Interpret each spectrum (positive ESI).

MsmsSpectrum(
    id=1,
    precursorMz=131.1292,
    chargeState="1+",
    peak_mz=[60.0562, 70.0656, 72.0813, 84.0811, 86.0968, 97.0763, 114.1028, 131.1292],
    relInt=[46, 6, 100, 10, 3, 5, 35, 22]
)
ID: C5H14N4, seen as [M+H]+. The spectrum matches Agmatine, C(CCN)CNC(=N)N (MSI level 2). Eluted at 1.1 min.
Assigned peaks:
72.0813: C4H10N+ (piece *CCCCN)
114.1028: C5H12N3+ (NH3 lost)
131.1292: C5H15N4+ (precursor)

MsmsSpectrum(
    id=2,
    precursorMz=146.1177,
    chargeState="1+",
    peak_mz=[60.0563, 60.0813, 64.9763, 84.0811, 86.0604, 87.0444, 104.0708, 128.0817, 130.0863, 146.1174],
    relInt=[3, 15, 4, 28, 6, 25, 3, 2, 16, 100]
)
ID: The ion is C7H16NO2+. Confidence 1.00. Eluted at 1.1 min.
Assigned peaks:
60.0813: C3H10N+ (C4H6O2 lost)
84.0811: C5H10N+ (C2H6O2 lost)
86.0604: C4H8NO+ (C3H8O lost)
87.0444: C4H7O2+ (C3H9N lost)
104.0708: C4H10NO2+ (C3H6 lost)
130.0863: C6H12NO2+ (CH4 lost)
146.1174: C7H16NO2+ (precursor)

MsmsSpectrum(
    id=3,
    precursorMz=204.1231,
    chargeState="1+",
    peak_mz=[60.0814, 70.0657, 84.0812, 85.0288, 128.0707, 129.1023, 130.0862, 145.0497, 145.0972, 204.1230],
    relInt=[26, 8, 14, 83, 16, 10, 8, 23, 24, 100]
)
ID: The ion is C9H18NO4+. Confidence 1.00. Eluted at 1.1 min.
Ranked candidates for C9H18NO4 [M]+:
28% Acetylcarnitine, CC(=O)OC(CC(=O)O)C[N+](C)(C)C
72% none of these
Assigned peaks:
60.0814: C3H10N+
70.0657: C4H8N+
84.0812: C5H10N+
85.0288: C4H5O2+
128.0707: C6H10NO2+ (C3H8O2 lost)
130.0862: C6H12NO2+ (C3H6O2 lost)
145.0497: C6H9O4+ (C3H9N lost)
204.1230: C9H18NO4+ (precursor)

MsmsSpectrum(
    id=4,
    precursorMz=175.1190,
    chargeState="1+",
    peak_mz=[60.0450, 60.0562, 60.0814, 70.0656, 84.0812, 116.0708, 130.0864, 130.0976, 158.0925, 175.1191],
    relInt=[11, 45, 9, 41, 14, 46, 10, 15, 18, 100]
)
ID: C6H14N4O2, [M+H]+: Arginine or an isomer (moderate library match). C(CCNC(=N)N)C(N)C(=O)O. Eluted at 1.1 min.
Assigned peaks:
70.0656: C4H8N+
116.0708: C5H10NO2+ (CH5N3 lost)
130.0976: C5H12N3O+ (CH3NO lost)
158.0925: C6H12N3O2+ (NH3 lost)
175.1191: C6H15N4O2+ (precursor)

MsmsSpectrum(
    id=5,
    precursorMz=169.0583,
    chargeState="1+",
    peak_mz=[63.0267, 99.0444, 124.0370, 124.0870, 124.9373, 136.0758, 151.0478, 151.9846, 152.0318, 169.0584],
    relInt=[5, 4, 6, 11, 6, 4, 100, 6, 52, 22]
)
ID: Glutamine, NC(=O)CCC(N)C(=O)O; C5H10N2O3, [M+Na]+. No standard was run. Confidence 0.91. Eluted at 1.2 min.
Ranked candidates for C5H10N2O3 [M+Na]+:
91% Glutamine, NC(=O)CCC(N)C(=O)O
9% none of these
Assigned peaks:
124.0370: C4H7NNaO2+ (CH3NO lost)
151.0478: C5H8N2NaO2+ (H2O lost)
152.0318: C5H7NNaO3+ (NH3 lost)
169.0584: C5H10N2NaO3+ (precursor)

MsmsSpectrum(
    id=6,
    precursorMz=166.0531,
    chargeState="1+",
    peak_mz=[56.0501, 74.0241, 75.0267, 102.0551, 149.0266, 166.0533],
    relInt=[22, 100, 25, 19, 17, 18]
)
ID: Neutral formula C5H11NO3S ([M+H]+); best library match Methionine sulfoxide, SMILES CS(=O)CCC(N)C(=O)O. Eluted at 1.2 min.
Assigned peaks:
56.0501: C3H6N+
74.0241: C2H4NO2+ (C3H8OS lost)
102.0551: C4H8NO2+ (piece *CCC(N)C(=O)O)
149.0266: C5H9O3S+ (NH3 lost)
166.0533: C5H12NO3S+ (precursor)

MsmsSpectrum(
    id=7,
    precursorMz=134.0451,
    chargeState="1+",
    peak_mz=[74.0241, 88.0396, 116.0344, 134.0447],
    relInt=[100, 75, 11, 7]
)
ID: Aspartic acid, NC(CC(=O)O)C(=O)O; C4H7NO4, [M+H]+. No standard was run. Likely class: Carboxylic acids and derivatives. Confidence 0.97. Eluted at 1.2 min.
Ranked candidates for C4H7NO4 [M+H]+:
97% Aspartic acid, NC(CC(=O)O)C(=O)O
3% none of these
Assigned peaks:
74.0241: C2H4NO2+ (C2H4O2 lost)
88.0396: C3H6NO2+ (CH2O2 lost)
116.0344: C4H6NO3+ (H2O lost)
134.0447: C4H8NO4+ (precursor)

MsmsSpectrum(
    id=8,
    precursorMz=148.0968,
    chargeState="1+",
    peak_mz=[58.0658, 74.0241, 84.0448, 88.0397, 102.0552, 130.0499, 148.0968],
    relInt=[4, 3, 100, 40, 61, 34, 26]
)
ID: The ion is C6H14NO3+. Confidence 1.00. Eluted at 1.2 min.
Assigned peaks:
84.0448: C4H6NO+ (C2H8O2 lost)
88.0397: C3H6NO2+ (C3H8O lost)
102.0552: C4H8NO2+ (C2H6O lost)
148.0968: C6H14NO3+ (precursor)

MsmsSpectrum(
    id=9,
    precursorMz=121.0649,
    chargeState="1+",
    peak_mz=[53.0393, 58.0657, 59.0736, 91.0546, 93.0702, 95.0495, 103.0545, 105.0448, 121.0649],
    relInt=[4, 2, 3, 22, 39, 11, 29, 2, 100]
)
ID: The ion is C8H9O+. Confidence 1.00. Eluted at 1.2 min.
Assigned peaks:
53.0393: C4H5+ (C4H4O lost)
91.0546: C7H7+ (CH2O lost)
93.0702: C7H9+ (CO lost)
95.0495: C6H7O+ (C2H2 lost)
103.0545: C8H7+ (H2O lost)
121.0649: C8H9O+ (precursor)

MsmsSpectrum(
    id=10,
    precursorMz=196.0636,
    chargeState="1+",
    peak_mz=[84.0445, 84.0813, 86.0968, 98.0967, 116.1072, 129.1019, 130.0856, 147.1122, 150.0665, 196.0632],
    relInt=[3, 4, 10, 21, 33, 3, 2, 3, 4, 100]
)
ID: Likely formula C6H13NO4S ([M+H]+, ion C6H14NO4S+). Confidence 0.86. Eluted at 1.2 min.
Assigned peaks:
84.0445: C4H6NO+
84.0813: C5H10N+
86.0968: C5H12N+
98.0967: C6H12N+ (H2O4S lost)
116.1072: C6H14NO+ (SO3 lost)
130.0856: C6H12NO2+ (H2O2S lost)
196.0632: C6H14NO4S+ (precursor)

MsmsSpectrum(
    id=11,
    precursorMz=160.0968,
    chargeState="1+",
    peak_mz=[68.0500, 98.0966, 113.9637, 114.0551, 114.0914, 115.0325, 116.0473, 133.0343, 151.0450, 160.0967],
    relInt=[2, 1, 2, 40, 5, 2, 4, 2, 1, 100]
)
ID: Likely formula C7H13NO3 ([M+H]+, ion C7H14NO3+). Confidence 0.94. Eluted at 1.3 min.
Assigned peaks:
68.0500: C4H6N+ (C3H8O3 lost)
114.0551: C5H8NO2+ (C2H6O lost)
114.0914: C6H12NO+ (CH2O2 lost)
160.0967: C7H14NO3+ (precursor)

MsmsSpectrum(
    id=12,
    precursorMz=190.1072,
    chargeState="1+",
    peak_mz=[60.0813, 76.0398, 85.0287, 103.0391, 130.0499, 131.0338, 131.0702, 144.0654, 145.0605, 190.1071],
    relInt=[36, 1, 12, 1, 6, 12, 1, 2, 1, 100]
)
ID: The ion is C8H16NO4+. Confidence 1.00. Eluted at 1.3 min.
Assigned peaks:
60.0813: C3H10N+
85.0287: C4H5O2+
130.0499: C5H8NO3+ (C3H8O lost)
131.0338: C5H7O4+ (C3H9N lost)
144.0654: C6H10NO3+ (C2H6O lost)
190.1071: C8H16NO4+ (precursor)

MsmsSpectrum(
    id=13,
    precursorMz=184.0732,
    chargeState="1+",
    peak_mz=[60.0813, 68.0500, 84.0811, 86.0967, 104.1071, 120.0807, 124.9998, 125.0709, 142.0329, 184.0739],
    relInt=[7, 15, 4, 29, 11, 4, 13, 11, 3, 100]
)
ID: The ion is C5H15NO4P+. Confidence 0.99. Eluted at 1.3 min.
Assigned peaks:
60.0813: C3H10N+
68.0500: C4H6N+
84.0811: C5H10N+ (H5O4P lost)
86.0967: C5H12N+ (H3PO4 lost)
104.1071: C5H14NO+ (HPO3 lost)
124.9998: C2H6O4P+ (C3H9N lost)
184.0739: C5H15NO4P+ (precursor)

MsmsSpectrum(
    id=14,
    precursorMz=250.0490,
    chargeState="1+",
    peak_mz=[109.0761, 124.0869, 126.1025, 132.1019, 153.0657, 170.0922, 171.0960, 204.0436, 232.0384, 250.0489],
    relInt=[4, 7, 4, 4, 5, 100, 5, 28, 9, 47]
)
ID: Likely formula C7H11N3O5S ([M+H]+, ion C7H12N3O5S+). Confidence 0.99. Eluted at 1.3 min.
Ranked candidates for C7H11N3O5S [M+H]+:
16% Cn1cnc(CC(NS(=O)(=O)O)C(=O)O)c1 (in silico)
5% Cn1cncc1CC(NS(=O)(=O)O)C(=O)O (in silico)
79% none of these
Assigned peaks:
124.0869: C6H10N3+
126.1025: C6H12N3+
153.0657: C7H9N2O2+ (H3NO3S lost)
170.0922: C7H12N3O2+ (SO3 lost)
204.0436: C6H10N3O3S+ (CH2O2 lost)
232.0384: C7H10N3O4S+ (H2O lost)
250.0489: C7H12N3O5S+ (precursor)

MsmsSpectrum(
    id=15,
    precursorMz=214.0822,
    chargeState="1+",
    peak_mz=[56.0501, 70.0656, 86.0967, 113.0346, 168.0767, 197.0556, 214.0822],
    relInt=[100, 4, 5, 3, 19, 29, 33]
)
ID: Likely formula C8H11N3O4 ([M+H]+, ion C8H12N3O4+). Confidence 0.99. Eluted at 1.3 min.
Assigned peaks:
56.0501: C3H6N+
86.0967: C5H12N+
168.0767: C7H10N3O2+ (CH2O2 lost)
197.0556: C8H9N2O4+ (NH3 lost)
214.0822: C8H12N3O4+ (precursor)

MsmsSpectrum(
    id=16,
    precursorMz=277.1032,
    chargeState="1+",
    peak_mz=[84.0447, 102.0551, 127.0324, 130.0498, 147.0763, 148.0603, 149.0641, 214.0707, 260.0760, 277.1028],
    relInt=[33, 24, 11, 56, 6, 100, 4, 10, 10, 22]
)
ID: Level 2: .gamma.-Glutamyl-L-glutamic Acid | C10H16N2O7 | [M+H]+ | NC(CCC(=O)NC(CCC(=O)O)C(=O)O)C(=O)O Stereochemistry is not determined. Eluted at 1.3 min.
Assigned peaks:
84.0447: C4H6NO+
102.0551: C4H8NO2+ (piece *CCC(N)C(=O)O)
130.0498: C5H8NO3+ (piece *C(=O)CCC(N)C(=O)O)
147.0763: C5H11N2O3+ (piece *NC(=O)CCC(N)C(=O)O)
148.0603: C5H10NO4+ (piece *NC(CCC(=O)O)C(=O)O)
214.0707: C9H12NO5+ (CH5NO2 lost)
260.0760: C10H14NO7+ (NH3 lost)
277.1028: C10H17N2O7+ (precursor)

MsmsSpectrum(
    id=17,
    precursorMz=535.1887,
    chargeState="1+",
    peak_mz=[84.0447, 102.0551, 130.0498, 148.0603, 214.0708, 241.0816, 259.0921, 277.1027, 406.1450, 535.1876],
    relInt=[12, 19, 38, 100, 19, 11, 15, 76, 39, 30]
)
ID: Likely formula C20H30N4O13 ([M+H]+, ion C20H31N4O13+). Confidence 1.00. Eluted at 1.3 min.
Ranked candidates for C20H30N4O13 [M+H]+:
15% NC(CCC(=O)NC(CCC(=O)NC(CCC(=O)NC(CCC(=O)O)C(=O)O)C(=O)O)C(=O)O)C(=O)O (in silico)
14% NC(CCC(=O)NC(CCC(=O)NC(CCC(=O)O)C(=O)NC(CCC(=O)O)C(=O)O)C(=O)O)C(=O)O
10% NC(CCC(=O)NC(CCC(=O)O)C(=O)NC(CCC(=O)NC(CCC(=O)O)C(=O)O)C(=O)O)C(=O)O
61% none of these
Assigned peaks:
84.0447: C4H6NO+
102.0551: C4H8NO2+
130.0498: C5H8NO3+
148.0603: C5H10NO4+
214.0708: C9H12NO5+
241.0816: C10H13N2O5+
259.0921: C10H15N2O6+
277.1027: C10H17N2O7+
406.1450: C15H24N3O10+
535.1876: C20H31N4O13+ (precursor)

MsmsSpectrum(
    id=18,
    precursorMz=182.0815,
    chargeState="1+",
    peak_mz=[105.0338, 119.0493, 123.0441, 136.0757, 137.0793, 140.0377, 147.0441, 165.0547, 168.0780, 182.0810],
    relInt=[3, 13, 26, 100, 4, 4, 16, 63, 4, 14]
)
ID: Level 2: Tyrosine | C9H11NO3 | [M+H]+ | NC(Cc1ccc(O)cc1)C(=O)O. Eluted at 1.3 min.
Assigned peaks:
119.0493: C8H7O+ (CH5NO2 lost)
123.0441: C7H7O2+ (C2H5NO lost)
136.0757: C8H10NO+ (CH2O2 lost)
147.0441: C9H7O2+ (H2O + NH3 lost)
165.0547: C9H9O3+ (NH3 lost)
182.0810: C9H12NO3+ (precursor)

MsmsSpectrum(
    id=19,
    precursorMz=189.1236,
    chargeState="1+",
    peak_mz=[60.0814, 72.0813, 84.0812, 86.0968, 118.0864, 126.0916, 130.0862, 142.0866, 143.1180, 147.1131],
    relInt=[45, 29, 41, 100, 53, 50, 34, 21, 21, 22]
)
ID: Likely formula C8H16N2O3 ([M+H]+, ion C8H17N2O3+). Confidence 0.85. Eluted at 1.3 min.
Ranked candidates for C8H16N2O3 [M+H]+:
20% N-alpha-acetyllysine, CC(=O)NC(CCCCN)C(=O)O
80% none of these
Assigned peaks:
60.0814: C3H10N+
72.0813: C4H10N+
84.0812: C5H10N+
86.0968: C5H12N+
118.0864: C5H12NO2+ (C3H5NO lost)
126.0916: C7H12NO+ (CH5NO2 lost)
130.0862: C6H12NO2+ (C2H5NO lost)
142.0866: C7H12NO2+ (CH5NO lost)
143.1180: C7H15N2O+ (CH2O2 lost)
147.1131: C6H15N2O2+ (C2H2O lost)

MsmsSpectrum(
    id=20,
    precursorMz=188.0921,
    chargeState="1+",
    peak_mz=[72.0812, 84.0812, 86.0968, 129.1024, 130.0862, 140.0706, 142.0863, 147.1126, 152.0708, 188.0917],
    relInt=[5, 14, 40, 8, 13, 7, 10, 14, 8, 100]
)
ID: The ion is C8H14NO4+. May be an in-source fragment. Confidence 0.99. Eluted at 1.3 min.
Assigned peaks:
72.0812: C4H10N+
84.0812: C5H10N+
86.0968: C5H12N+
130.0862: C6H12NO2+ (C2H2O2 lost)
140.0706: C7H10NO2+ (CH4O2 lost)
142.0863: C7H12NO2+ (CH2O2 lost)
152.0708: C8H10NO2+ (2 H2O lost)
188.0917: C8H14NO4+ (precursor)

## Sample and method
Organism: Pavona decussata
Acquired on: ThermoTM Q-ExactiveTM mass spectrometer
Preparation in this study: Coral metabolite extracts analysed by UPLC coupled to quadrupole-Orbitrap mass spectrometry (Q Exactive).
Sample metadata: material: coral
Dataset: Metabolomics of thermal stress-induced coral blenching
